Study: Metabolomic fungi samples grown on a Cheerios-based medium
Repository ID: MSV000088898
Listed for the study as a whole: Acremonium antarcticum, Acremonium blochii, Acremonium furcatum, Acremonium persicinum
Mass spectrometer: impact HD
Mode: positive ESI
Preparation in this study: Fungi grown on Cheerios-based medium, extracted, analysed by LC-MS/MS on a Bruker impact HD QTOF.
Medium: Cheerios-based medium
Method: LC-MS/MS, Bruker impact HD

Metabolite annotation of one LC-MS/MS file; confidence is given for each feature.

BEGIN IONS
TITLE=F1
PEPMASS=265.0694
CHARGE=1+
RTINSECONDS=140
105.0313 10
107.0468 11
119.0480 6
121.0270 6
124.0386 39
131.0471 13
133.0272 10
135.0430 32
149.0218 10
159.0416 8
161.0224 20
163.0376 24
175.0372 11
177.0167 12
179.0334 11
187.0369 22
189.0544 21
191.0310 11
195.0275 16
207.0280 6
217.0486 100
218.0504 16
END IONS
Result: Ion C13H13O6+, likely [M+H]+ of C13H12O6; structure open.
Peak assignments: m/z 119.0480 C8H7O+; m/z 121.0270 C7H5O2+; m/z 131.0471 C9H7O+; m/z 133.0272 C8H5O2+; m/z 135.0430 C8H7O2+; m/z 149.0218 C8H5O3+; m/z 159.0416 C10H7O2+; m/z 161.0224 C9H5O3+; m/z 163.0376 C9H7O3+; m/z 175.0372 C10H7O3+; m/z 177.0167 C9H5O4+; m/z 187.0369 C11H7O3+; m/z 195.0275 C9H7O5+; m/z 217.0486 C12H9O4+

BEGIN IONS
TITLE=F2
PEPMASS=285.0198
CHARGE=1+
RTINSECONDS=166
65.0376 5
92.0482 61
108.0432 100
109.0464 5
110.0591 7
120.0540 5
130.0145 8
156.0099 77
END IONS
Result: Level 2: Sulfachloropyridazine | C10H9ClN4O2S | [M+H]+ | Nc1ccc(S(=O)(=O)Nc2ccc(Cl)nn2)cc1. (Benzenoids > Benzene and substituted derivatives).
Peak assignments: m/z 65.0376 C5H5+; m/z 92.0482 C6H6N+; m/z 108.0432 C6H6NO+; m/z 110.0591 C6H8NO+; m/z 120.0540 C6H6N3+; m/z 130.0145 C4H5ClN3+; m/z 156.0099 C6H6NO2S+

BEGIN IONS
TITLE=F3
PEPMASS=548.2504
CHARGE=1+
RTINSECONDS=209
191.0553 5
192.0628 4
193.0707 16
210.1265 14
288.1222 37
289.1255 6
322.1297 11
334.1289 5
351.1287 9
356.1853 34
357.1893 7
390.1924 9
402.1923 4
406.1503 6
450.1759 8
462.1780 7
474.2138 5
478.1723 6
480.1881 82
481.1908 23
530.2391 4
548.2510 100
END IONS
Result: Level 4: C27H31FN9O3+.
Peak assignments: m/z 334.1289 C15H17FN5O3+; m/z 478.1723 C22H21FN9O3+; m/z 530.2391 C27H29FN9O2+; m/z 548.2510 C27H31FN9O3+ (precursor)

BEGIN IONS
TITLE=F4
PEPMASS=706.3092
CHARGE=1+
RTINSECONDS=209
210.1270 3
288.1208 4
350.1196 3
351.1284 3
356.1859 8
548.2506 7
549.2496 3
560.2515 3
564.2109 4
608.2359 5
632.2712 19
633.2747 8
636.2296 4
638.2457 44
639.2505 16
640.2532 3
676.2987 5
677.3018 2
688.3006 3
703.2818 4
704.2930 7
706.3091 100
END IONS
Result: Best formula C39H40FN7O5 as [M+H]+; not identified further.
Peak assignments: m/z 210.1270 C12H17FNO+; m/z 356.1859 C19H23FN5O+; m/z 560.2515 C33H31FN7O+; m/z 636.2296 C34H31FN7O5+; m/z 638.2457 C34H33FN7O5+; m/z 676.2987 C38H39FN7O4+; m/z 688.3006 C39H39FN7O4+; m/z 706.3091 C39H41FN7O5+ (precursor)

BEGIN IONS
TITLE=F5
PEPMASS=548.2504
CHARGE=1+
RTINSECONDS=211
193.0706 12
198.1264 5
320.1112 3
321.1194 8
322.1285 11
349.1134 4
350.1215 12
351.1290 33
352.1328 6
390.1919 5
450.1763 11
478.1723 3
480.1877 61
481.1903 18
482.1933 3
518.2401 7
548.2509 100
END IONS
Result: Level 4: C27H31FN9O3+.
Peak assignments: m/z 350.1215 C18H16N5O3+; m/z 478.1723 C22H21FN9O3+; m/z 480.1877 C22H23FN9O3+; m/z 518.2401 C26H29FN9O2+; m/z 548.2509 C27H31FN9O3+ (precursor)

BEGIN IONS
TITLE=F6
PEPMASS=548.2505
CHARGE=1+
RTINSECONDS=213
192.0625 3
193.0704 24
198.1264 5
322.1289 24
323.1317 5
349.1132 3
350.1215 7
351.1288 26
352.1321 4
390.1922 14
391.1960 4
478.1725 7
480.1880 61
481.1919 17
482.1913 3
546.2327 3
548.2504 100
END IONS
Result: Precursor ion composition C27H31FN9O3+; no structure assigned.
Peak assignments: m/z 322.1289 C14H17FN5O3+; m/z 350.1215 C18H16N5O3+; m/z 478.1725 C22H21FN9O3+; m/z 548.2504 C27H31FN9O3+ (precursor)

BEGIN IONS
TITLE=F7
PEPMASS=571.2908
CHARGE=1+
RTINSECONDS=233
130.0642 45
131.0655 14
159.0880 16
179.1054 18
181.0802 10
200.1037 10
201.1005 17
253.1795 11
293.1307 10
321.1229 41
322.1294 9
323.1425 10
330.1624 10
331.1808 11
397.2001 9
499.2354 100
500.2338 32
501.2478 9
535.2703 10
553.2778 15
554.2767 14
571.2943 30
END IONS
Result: Formula only (level 4): C28H36F2N8O3, [M+H]+.
Peak assignments: m/z 181.0802 C11H11F2+; m/z 253.1795 C13H22FN4+; m/z 322.1294 C14H17FN5O3+; m/z 331.1808 C16H25F2N2O3+; m/z 500.2338 C28H28F2N7+; m/z 535.2703 C28H33F2N8O+; m/z 553.2778 C28H35F2N8O2+; m/z 571.2943 C28H37F2N8O3+ (precursor)

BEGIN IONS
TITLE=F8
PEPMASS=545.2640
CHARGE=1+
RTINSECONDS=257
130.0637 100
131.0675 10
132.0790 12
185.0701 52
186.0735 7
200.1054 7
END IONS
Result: Composition C32H37N2O6+; not identified further.
Peak assignments: m/z 130.0637 C9H8N+; m/z 132.0790 C9H10N+; m/z 185.0701 C11H9N2O+; m/z 200.1054 C13H14NO+

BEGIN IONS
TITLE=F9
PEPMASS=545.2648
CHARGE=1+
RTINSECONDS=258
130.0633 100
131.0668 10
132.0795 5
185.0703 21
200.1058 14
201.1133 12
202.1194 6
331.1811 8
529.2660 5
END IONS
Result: Composition C32H37N2O6+; not identified further.
Peak assignments: m/z 130.0633 C9H8N+; m/z 132.0795 C9H10N+; m/z 200.1058 C13H14NO+; m/z 201.1133 C13H15NO+•

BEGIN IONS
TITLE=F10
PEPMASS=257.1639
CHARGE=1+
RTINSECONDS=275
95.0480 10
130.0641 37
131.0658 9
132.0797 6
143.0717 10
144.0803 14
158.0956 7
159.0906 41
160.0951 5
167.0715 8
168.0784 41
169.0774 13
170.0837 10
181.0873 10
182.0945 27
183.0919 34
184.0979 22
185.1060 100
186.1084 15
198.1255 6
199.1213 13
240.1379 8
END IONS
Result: Best ion formula, uncertain: C16H21N2O+.
Peak assignments: m/z 95.0480 C6H7O+; m/z 130.0641 C9H8N+; m/z 132.0797 C9H10N+; m/z 143.0717 C10H9N+•; m/z 144.0803 C10H10N+; m/z 158.0956 C11H12N+; m/z 159.0906 C10H11N2+; m/z 168.0784 C12H10N+; m/z 181.0873 C13H11N+•; m/z 182.0945 C13H12N+; m/z 184.0979 C12H12N2+•; m/z 185.1060 C12H13N2+; m/z 198.1255 C14H16N+; m/z 199.1213 C13H15N2+

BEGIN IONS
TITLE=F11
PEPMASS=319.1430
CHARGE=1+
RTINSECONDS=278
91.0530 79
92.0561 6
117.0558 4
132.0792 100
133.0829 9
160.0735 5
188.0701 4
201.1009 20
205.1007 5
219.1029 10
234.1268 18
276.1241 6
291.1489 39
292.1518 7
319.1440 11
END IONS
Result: Ion C20H19N2O2+, likely [M+H]+ of C20H18N2O2; structure open. Likely class: Diazines.
Ranked candidates for C20H18N2O2 [M+H]+: 3,6-dibenzylidene-1,4-dimethylpiperazine-2,5-dione, Cn1c(=O)c(=Cc2ccccc2)n(C)c(=O)c1=Cc1ccccc1, p=48%; not listed, p=52%
Peak assignments: m/z 91.0530 C7H7+; m/z 132.0792 C9H10N+; m/z 160.0735 C10H10NO+; m/z 201.1009 C12H13N2O+; m/z 234.1268 C17H16N+; m/z 319.1440 C20H19N2O2+ (precursor)

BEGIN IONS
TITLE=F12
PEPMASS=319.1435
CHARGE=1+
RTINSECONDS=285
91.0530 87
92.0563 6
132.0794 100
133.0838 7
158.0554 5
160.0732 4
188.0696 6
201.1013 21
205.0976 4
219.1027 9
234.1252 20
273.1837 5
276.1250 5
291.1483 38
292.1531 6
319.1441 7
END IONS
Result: Ion C20H19N2O2+, likely [M+H]+ of C20H18N2O2; structure open. Likely class: Diazines.
Ranked candidates for C20H18N2O2 [M+H]+: 3,6-dibenzylidene-1,4-dimethylpiperazine-2,5-dione, Cn1c(=O)c(=Cc2ccccc2)n(C)c(=O)c1=Cc1ccccc1, p=48%; not listed, p=52%
Peak assignments: m/z 91.0530 C7H7+; m/z 132.0794 C9H10N+; m/z 188.0696 C11H10NO2+; m/z 201.1013 C12H13N2O+; m/z 234.1252 C17H16N+; m/z 319.1441 C20H19N2O2+ (precursor)

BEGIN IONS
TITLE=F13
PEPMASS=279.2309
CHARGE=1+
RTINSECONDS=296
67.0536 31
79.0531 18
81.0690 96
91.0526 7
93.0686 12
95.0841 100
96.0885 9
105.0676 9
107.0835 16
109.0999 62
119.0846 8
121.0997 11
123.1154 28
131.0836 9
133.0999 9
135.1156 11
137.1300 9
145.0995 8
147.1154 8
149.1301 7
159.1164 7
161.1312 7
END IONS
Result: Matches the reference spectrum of FA 18:3: C18H30O2, ion [M+H]+. Class: fatty acid.
Peak assignments: m/z 67.0536 C5H7+; m/z 79.0531 C6H7+; m/z 81.0690 C6H9+; m/z 91.0526 C7H7+; m/z 93.0686 C7H9+; m/z 95.0841 C7H11+; m/z 109.0999 C8H13+; m/z 119.0846 C9H11+; m/z 121.0997 C9H13+; m/z 123.1154 C9H15+; m/z 131.0836 C10H11+; m/z 133.0999 C10H13+; m/z 135.1156 C10H15+; m/z 145.0995 C11H13+; m/z 147.1154 C11H15+; m/z 161.1312 C12H17+

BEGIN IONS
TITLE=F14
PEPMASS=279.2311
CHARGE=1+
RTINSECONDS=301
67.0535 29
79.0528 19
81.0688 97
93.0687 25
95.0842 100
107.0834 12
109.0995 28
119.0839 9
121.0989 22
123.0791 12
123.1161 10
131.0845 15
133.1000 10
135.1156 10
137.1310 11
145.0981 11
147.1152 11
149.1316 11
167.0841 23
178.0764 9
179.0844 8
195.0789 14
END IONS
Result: Composition C18H31O2+; not identified further. Likely class: Fatty Acyls.
Peak assignments: m/z 67.0535 C5H7+; m/z 79.0528 C6H7+; m/z 81.0688 C6H9+; m/z 93.0687 C7H9+; m/z 95.0842 C7H11+; m/z 109.0995 C8H13+; m/z 119.0839 C9H11+; m/z 123.0791 C8H11O+; m/z 123.1161 C9H15+; m/z 131.0845 C10H11+; m/z 133.1000 C10H13+; m/z 135.1156 C10H15+; m/z 137.1310 C10H17+; m/z 147.1152 C11H15+; m/z 149.1316 C11H17+

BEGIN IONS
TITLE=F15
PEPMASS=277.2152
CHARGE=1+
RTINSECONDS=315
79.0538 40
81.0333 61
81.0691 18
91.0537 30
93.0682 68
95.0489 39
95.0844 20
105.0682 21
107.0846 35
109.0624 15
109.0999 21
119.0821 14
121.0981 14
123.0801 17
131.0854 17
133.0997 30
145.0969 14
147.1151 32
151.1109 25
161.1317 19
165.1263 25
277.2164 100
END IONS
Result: [M+H]+ of C18H28O2. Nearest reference: FA 18:4; the fit is partial. The chain is known only by its carbons and double bonds. Compound class: fatty acid.
Peak assignments: m/z 79.0538 C6H7+; m/z 81.0333 C5H5O+; m/z 81.0691 C6H9+; m/z 91.0537 C7H7+; m/z 93.0682 C7H9+; m/z 95.0489 C6H7O+; m/z 95.0844 C7H11+; m/z 105.0682 C8H9+; m/z 107.0846 C8H11+; m/z 109.0999 C8H13+; m/z 123.0801 C8H11O+; m/z 133.0997 C10H13+; m/z 147.1151 C11H15+; m/z 151.1109 C10H15O+; m/z 161.1317 C12H17+; m/z 165.1263 C11H17O+; m/z 277.2164 C18H29O2+ (precursor)
